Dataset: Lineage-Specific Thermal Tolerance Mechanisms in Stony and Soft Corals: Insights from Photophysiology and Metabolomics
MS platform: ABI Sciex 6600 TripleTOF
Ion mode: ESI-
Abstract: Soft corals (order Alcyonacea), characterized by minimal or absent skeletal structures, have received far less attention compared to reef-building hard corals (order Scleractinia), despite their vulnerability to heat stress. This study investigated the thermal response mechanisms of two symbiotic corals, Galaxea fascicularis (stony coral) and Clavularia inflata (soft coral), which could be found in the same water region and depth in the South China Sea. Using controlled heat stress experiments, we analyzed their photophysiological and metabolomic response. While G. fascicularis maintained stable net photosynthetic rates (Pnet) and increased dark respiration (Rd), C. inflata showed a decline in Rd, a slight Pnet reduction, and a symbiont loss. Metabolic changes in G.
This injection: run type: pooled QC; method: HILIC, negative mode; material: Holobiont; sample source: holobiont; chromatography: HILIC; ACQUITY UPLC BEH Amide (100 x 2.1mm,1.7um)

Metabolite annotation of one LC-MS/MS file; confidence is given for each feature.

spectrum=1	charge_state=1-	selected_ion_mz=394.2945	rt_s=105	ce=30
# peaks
(394.2967,97) = precursor; (364.2844,999) = C22H38NO3- loss of CH2O; (346.2685,377); (332.2949,280) = C22H38NO- loss of CH2O3; (289.2497,214); (166.0130,162);
(144.0667,101) = C6H10NO3-; (142.0495,83) = C6H8NO3-; (124.0062,101); (74.0242,216) = C2H4NO2-
$$$$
Likely formula C23H41NO4 ([M-H]-, ion C23H40NO4-).

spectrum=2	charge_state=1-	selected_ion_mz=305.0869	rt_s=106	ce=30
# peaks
(125.0241,286) = C6H5O3-; (113.0240,801) = C5H5O3-; (101.0244,320) = C4H5O3-; (97.0280,580) = C5H5O2-; (87.0063,200); (85.0294,223) = C4H5O2-;
(83.0131,248) = C4H3O2-; (71.0140,999) = C3H3O2-; (69.0348,184) = C4H5O-; (59.0146,660) = C2H3O2-
$$$$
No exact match. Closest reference: 2-methylidene-4-[(2R,3R,4S,5S,6R)-3,4,5-trihydroxy-6-(hydroxymethyl)oxan-2-yl]oxybutanoic acid, C=C(CCOC1OC(CO)C(O)C(O)C1O)C(=O)O ([M-H]- 277.0929), shifted by +27.9949 (+CO). Ion C12H17O9-, neutral C12H18O9. The scaffold is a hypothesis.

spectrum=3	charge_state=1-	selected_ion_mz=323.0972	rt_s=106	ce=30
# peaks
(131.0351,89) = C5H7O4-; (113.0238,554) = C5H5O3-; (101.0235,999) = C4H5O3-; (97.0280,66) = C5H5O2-; (89.0249,78) = C3H5O3-; (85.0291,69) = C4H5O2-;
(83.0136,52) = C4H3O2-; (73.0298,144) = C3H5O2-; (71.0138,483) = C3H3O2-; (59.0138,339) = C2H3O2-
$$$$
Ion formula C12H19O10-; adduct and structure open. Possibly formed in the source.
